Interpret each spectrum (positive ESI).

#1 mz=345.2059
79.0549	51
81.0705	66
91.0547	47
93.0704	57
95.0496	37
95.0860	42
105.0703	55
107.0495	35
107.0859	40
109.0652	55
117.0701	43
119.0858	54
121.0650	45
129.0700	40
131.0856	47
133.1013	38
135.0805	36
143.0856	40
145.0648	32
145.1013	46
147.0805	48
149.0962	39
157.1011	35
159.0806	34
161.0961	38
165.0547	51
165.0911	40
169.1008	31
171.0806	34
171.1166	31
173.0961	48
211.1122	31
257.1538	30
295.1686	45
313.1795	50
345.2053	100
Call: Composition C21H29O4+; not identified further. (p = 1.00). Retention time: 8.8 min.
Peak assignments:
79.0549: C6H7+
81.0705: C6H9+
91.0547: C7H7+
93.0704: C7H9+
95.0496: C6H7O+
95.0860: C7H11+
105.0703: C8H9+
107.0495: C7H7O+
107.0859: C8H11+
109.0652: C7H9O+
117.0701: C9H9+
119.0858: C9H11+
121.0650: C8H9O+
129.0700: C10H9+
131.0856: C10H11+
133.1013: C10H13+
135.0805: C9H11O+
143.0856: C11H11+
145.0648: C10H9O+
145.1013: C11H13+
147.0805: C10H11O+
149.0962: C10H13O+
157.1011: C12H13+
159.0806: C11H11O+
161.0961: C11H13O+
165.0547: C9H9O3+
165.0911: C10H13O2+
169.1008: C13H13+
171.0806: C12H11O+
171.1166: C13H15+
173.0961: C12H13O+
211.1122: C15H15O+
257.1538: C17H21O2+
313.1795: C20H25O3+
345.2053: C21H29O4+ (precursor)

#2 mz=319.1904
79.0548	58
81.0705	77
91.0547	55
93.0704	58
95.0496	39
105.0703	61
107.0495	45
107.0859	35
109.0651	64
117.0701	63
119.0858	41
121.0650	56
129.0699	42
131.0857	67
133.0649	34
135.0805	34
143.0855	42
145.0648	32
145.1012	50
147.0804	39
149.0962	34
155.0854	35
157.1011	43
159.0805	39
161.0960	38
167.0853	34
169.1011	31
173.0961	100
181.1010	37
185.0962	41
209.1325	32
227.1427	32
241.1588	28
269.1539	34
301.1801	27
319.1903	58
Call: Composition C19H27O4+; not identified further. (p = 1.00). Retention time: 8.8 min.
Peak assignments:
79.0548: C6H7+
81.0705: C6H9+
91.0547: C7H7+
93.0704: C7H9+
95.0496: C6H7O+
105.0703: C8H9+
107.0495: C7H7O+
107.0859: C8H11+
109.0651: C7H9O+
117.0701: C9H9+
119.0858: C9H11+
121.0650: C8H9O+
129.0699: C10H9+
131.0857: C10H11+
133.0649: C9H9O+
135.0805: C9H11O+
143.0855: C11H11+
145.0648: C10H9O+
145.1012: C11H13+
147.0804: C10H11O+
149.0962: C10H13O+
155.0854: C12H11+
157.1011: C12H13+
159.0805: C11H11O+
161.0960: C11H13O+
167.0853: C13H11+
169.1011: C13H13+
173.0961: C12H13O+
185.0962: C13H13O+
209.1325: C16H17+
227.1427: C16H19O+
241.1588: C17H21O+
269.1539: C18H21O2+
301.1801: C19H25O3+
319.1903: C19H27O4+ (precursor)

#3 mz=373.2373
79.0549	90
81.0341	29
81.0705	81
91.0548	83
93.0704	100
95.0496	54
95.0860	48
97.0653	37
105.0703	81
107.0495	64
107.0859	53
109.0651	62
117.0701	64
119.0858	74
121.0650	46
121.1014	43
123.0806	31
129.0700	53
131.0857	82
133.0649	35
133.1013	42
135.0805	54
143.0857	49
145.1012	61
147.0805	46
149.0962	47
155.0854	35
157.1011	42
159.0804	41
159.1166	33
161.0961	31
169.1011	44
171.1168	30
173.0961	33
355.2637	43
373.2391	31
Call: C23H32O4, [M+H]+: Prorenoate or an isomer (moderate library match). CC12CCC(=O)C=C1C1CC1C1C2CCC2(C)C1CCC2(O)CCC(=O)O. Belongs to Lipids and lipid-like molecules > Steroids and steroid derivatives. Retention time: 8.8 min.
Peak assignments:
79.0549: C6H7+
81.0705: C6H9+
91.0548: C7H7+
93.0704: C7H9+
95.0860: C7H11+
97.0653: C6H9O+
105.0703: C8H9+
107.0859: C8H11+
109.0651: C7H9O+
117.0701: C9H9+
119.0858: C9H11+
121.0650: C8H9O+
121.1014: C9H13+
123.0806: C8H11O+
129.0700: C10H9+
131.0857: C10H11+
133.0649: C9H9O+
133.1013: C10H13+
135.0805: C9H11O+
143.0857: C11H11+
145.1012: C11H13+
149.0962: C10H13O+
155.0854: C12H11+
157.1011: C12H13+
159.1166: C12H15+
161.0961: C11H13O+
169.1011: C13H13+
171.1168: C13H15+
173.0961: C12H13O+
373.2391: C23H33O4+ (precursor)

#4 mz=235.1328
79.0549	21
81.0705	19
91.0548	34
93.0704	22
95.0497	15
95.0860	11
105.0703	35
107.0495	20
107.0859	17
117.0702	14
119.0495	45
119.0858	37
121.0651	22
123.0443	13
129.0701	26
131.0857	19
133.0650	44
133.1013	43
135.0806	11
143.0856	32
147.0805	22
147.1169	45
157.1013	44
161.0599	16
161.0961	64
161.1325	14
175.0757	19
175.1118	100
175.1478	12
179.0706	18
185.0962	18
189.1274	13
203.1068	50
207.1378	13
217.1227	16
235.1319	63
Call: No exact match. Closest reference: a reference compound, COC(=O)C1=CC(O)C23OC1CC2(C)CCC(C(C)C)O3 ([M+H-2H2O]+ 261.1485), shifted by -26.0157 (-C2H2). Ion formula C14H19O3+. The link is tentative. Retention time: 8.8 min.
Peak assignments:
79.0549: C6H7+
81.0705: C6H9+
91.0548: C7H7+
93.0704: C7H9+
95.0497: C6H7O+
95.0860: C7H11+
105.0703: C8H9+
107.0495: C7H7O+
107.0859: C8H11+
117.0702: C9H9+
119.0495: C8H7O+
119.0858: C9H11+
121.0651: C8H9O+
123.0443: C7H7O2+
129.0701: C10H9+
131.0857: C10H11+
133.0650: C9H9O+
133.1013: C10H13+
135.0806: C9H11O+
143.0856: C11H11+
147.0805: C10H11O+
147.1169: C11H15+
157.1013: C12H13+
161.0599: C10H9O2+
161.0961: C11H13O+
175.1118: C12H15O+
179.0706: C10H11O3+
185.0962: C13H13O+
203.1068: C13H15O2+
207.1378: C13H19O2+
217.1227: C14H17O2+
235.1319: C14H19O3+ (precursor)

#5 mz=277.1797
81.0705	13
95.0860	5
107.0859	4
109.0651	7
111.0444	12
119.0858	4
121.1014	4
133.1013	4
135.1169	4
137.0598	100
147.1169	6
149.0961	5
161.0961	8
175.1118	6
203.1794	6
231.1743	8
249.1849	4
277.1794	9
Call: Composition C17H25O3+; not identified further. (p = 1.00). Retention time: 8.8 min.
Peak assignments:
81.0705: C6H9+
95.0860: C7H11+
107.0859: C8H11+
109.0651: C7H9O+
111.0444: C6H7O2+
119.0858: C9H11+
121.1014: C9H13+
133.1013: C10H13+
135.1169: C10H15+
137.0598: C8H9O2+
147.1169: C11H15+
149.0961: C10H13O+
161.0961: C11H13O+
175.1118: C12H15O+
203.1794: C15H23+
231.1743: C16H23O+
249.1849: C16H25O2+
277.1794: C17H25O3+ (precursor)

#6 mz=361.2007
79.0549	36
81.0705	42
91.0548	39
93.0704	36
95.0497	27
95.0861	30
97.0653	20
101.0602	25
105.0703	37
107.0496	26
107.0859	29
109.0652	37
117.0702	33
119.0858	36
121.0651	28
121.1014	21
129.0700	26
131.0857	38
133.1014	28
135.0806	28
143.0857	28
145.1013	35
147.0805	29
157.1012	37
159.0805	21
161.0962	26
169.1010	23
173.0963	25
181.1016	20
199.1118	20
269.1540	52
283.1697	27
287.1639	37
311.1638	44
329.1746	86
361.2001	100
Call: Composition C21H29O5+; not identified further. (p = 1.00). Retention time: 8.9 min.
Peak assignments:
79.0549: C6H7+
81.0705: C6H9+
91.0548: C7H7+
93.0704: C7H9+
95.0497: C6H7O+
95.0861: C7H11+
97.0653: C6H9O+
101.0602: C5H9O2+
105.0703: C8H9+
107.0496: C7H7O+
107.0859: C8H11+
109.0652: C7H9O+
117.0702: C9H9+
119.0858: C9H11+
121.0651: C8H9O+
121.1014: C9H13+
129.0700: C10H9+
131.0857: C10H11+
133.1014: C10H13+
135.0806: C9H11O+
143.0857: C11H11+
145.1013: C11H13+
147.0805: C10H11O+
157.1012: C12H13+
159.0805: C11H11O+
161.0962: C11H13O+
169.1010: C13H13+
173.0963: C12H13O+
181.1016: C14H13+
199.1118: C14H15O+
269.1540: C18H21O2+
283.1697: C19H23O2+
287.1639: C18H23O3+
311.1638: C20H23O3+
329.1746: C20H25O4+
361.2001: C21H29O5+ (precursor)

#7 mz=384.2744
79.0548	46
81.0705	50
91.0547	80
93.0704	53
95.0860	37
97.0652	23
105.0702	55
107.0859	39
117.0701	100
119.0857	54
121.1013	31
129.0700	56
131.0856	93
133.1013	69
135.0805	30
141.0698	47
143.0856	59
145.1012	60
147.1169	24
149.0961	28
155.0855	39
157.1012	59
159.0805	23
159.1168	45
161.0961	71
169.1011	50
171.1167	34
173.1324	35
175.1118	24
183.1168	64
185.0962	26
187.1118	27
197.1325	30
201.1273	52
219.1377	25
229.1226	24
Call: Composition C21H38NO5+; not identified further. (p = 0.99). Retention time: 8.9 min.
Peak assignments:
79.0548: C6H7+
81.0705: C6H9+
91.0547: C7H7+
93.0704: C7H9+
95.0860: C7H11+
97.0652: C6H9O+
105.0702: C8H9+
107.0859: C8H11+
117.0701: C9H9+
119.0857: C9H11+
121.1013: C9H13+
129.0700: C10H9+
131.0856: C10H11+
133.1013: C10H13+
135.0805: C9H11O+
141.0698: C11H9+
143.0856: C11H11+
145.1012: C11H13+
147.1169: C11H15+
149.0961: C10H13O+
155.0855: C12H11+
157.1012: C12H13+
159.0805: C11H11O+
159.1168: C12H15+
161.0961: C11H13O+
169.1011: C13H13+
171.1167: C13H15+
173.1324: C13H17+
175.1118: C12H15O+
183.1168: C14H15+
185.0962: C13H13O+
187.1118: C13H15O+
197.1325: C15H17+
201.1273: C14H17O+

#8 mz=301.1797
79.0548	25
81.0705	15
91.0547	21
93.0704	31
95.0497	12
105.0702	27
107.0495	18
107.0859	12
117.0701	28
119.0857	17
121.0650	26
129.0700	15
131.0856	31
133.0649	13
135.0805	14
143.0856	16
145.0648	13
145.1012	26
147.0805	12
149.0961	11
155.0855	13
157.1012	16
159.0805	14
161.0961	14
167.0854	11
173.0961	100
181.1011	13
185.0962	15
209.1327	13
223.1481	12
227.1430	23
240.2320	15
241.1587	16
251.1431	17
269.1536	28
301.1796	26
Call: Composition C19H25O3+; not identified further. (p = 1.00). Retention time: 8.9 min.
Peak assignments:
79.0548: C6H7+
81.0705: C6H9+
91.0547: C7H7+
93.0704: C7H9+
95.0497: C6H7O+
105.0702: C8H9+
107.0495: C7H7O+
107.0859: C8H11+
117.0701: C9H9+
119.0857: C9H11+
121.0650: C8H9O+
129.0700: C10H9+
131.0856: C10H11+
133.0649: C9H9O+
135.0805: C9H11O+
143.0856: C11H11+
145.0648: C10H9O+
145.1012: C11H13+
147.0805: C10H11O+
149.0961: C10H13O+
155.0855: C12H11+
157.1012: C12H13+
159.0805: C11H11O+
161.0961: C11H13O+
167.0854: C13H11+
173.0961: C12H13O+
181.1011: C14H13+
185.0962: C13H13O+
209.1327: C16H17+
223.1481: C17H19+
227.1430: C16H19O+
241.1587: C17H21O+
251.1431: C18H19O+
269.1536: C18H21O2+
301.1796: C19H25O3+ (precursor)

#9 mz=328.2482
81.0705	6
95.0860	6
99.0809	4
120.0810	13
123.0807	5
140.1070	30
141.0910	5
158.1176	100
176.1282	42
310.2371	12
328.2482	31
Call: C18H33NO4, [M+H]+: CC(C)CC1NC(=O)CCCCCCCC(C)OC(=O)CC1O or an isomer (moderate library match). Retention time: 8.9 min.
Peak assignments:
123.0807: C8H11O+
140.1070: C8H14NO+
158.1176: C8H16NO2+
176.1282: C8H18NO3+
310.2371: C18H32NO3+
328.2482: C18H34NO4+ (precursor)

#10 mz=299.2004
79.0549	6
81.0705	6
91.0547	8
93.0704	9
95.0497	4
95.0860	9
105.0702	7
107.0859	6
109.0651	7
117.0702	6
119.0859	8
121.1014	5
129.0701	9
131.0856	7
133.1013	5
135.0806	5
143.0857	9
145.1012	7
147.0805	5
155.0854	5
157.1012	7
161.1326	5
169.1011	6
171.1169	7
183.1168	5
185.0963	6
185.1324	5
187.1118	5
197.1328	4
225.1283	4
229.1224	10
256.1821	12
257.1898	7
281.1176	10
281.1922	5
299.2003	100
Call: Composition C20H27O2+; not identified further. (p = 0.99). Retention time: 8.9 min.
Peak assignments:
79.0549: C6H7+
81.0705: C6H9+
91.0547: C7H7+
93.0704: C7H9+
95.0497: C6H7O+
95.0860: C7H11+
105.0702: C8H9+
107.0859: C8H11+
109.0651: C7H9O+
117.0702: C9H9+
119.0859: C9H11+
121.1014: C9H13+
129.0701: C10H9+
131.0856: C10H11+
133.1013: C10H13+
135.0806: C9H11O+
143.0857: C11H11+
145.1012: C11H13+
147.0805: C10H11O+
155.0854: C12H11+
157.1012: C12H13+
161.1326: C12H17+
169.1011: C13H13+
171.1169: C13H15+
183.1168: C14H15+
185.0963: C13H13O+
185.1324: C14H17+
187.1118: C13H15O+
197.1328: C15H17+
225.1283: C16H17O+
229.1224: C15H17O2+
256.1821: C18H24O+•
257.1898: C18H25O+
299.2003: C20H27O2+ (precursor)

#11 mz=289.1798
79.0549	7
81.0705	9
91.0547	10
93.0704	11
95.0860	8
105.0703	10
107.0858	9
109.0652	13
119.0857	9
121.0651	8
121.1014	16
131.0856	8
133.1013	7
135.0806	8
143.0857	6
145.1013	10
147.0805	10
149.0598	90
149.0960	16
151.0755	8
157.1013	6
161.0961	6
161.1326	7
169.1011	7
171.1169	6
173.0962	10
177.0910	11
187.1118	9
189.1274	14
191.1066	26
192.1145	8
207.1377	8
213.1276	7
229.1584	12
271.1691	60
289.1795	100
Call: Composition C18H25O3+; not identified further. (p = 1.00). Retention time: 8.9 min.
Peak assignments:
79.0549: C6H7+
81.0705: C6H9+
91.0547: C7H7+
93.0704: C7H9+
95.0860: C7H11+
105.0703: C8H9+
107.0858: C8H11+
109.0652: C7H9O+
119.0857: C9H11+
121.0651: C8H9O+
121.1014: C9H13+
131.0856: C10H11+
133.1013: C10H13+
135.0806: C9H11O+
143.0857: C11H11+
145.1013: C11H13+
147.0805: C10H11O+
149.0598: C9H9O2+
149.0960: C10H13O+
151.0755: C9H11O2+
157.1013: C12H13+
161.0961: C11H13O+
161.1326: C12H17+
169.1011: C13H13+
171.1169: C13H15+
173.0962: C12H13O+
177.0910: C11H13O2+
187.1118: C13H15O+
189.1274: C13H17O+
191.1066: C12H15O2+
207.1377: C13H19O2+
213.1276: C15H17O+
229.1584: C16H21O+
271.1691: C18H23O2+
289.1795: C18H25O3+ (precursor)

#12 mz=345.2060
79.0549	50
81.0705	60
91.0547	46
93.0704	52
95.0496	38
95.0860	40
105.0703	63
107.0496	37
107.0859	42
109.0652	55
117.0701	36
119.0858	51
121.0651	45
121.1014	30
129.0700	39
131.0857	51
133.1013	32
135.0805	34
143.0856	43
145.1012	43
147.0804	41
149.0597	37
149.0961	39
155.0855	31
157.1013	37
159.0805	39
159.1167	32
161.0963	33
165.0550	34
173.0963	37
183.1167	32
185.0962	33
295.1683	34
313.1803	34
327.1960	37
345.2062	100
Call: Composition C21H29O4+; not identified further. (p = 1.00). Retention time: 8.9 min.
Peak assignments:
79.0549: C6H7+
81.0705: C6H9+
91.0547: C7H7+
93.0704: C7H9+
95.0496: C6H7O+
95.0860: C7H11+
105.0703: C8H9+
107.0496: C7H7O+
107.0859: C8H11+
109.0652: C7H9O+
117.0701: C9H9+
119.0858: C9H11+
121.0651: C8H9O+
121.1014: C9H13+
129.0700: C10H9+
131.0857: C10H11+
133.1013: C10H13+
135.0805: C9H11O+
143.0856: C11H11+
145.1012: C11H13+
147.0804: C10H11O+
149.0597: C9H9O2+
149.0961: C10H13O+
155.0855: C12H11+
157.1013: C12H13+
159.0805: C11H11O+
159.1167: C12H15+
161.0963: C11H13O+
165.0550: C9H9O3+
173.0963: C12H13O+
183.1167: C14H15+
185.0962: C13H13O+
313.1803: C20H25O3+
327.1960: C21H27O3+
345.2062: C21H29O4+ (precursor)

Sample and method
Source given for the study: environmental samples
MS platform: Q Exactive
Preparation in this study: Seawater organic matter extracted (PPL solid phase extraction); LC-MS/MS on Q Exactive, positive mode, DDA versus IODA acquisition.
Method: DDA acquisition, positive mode
Material: seawater dissolved organic matter
Study: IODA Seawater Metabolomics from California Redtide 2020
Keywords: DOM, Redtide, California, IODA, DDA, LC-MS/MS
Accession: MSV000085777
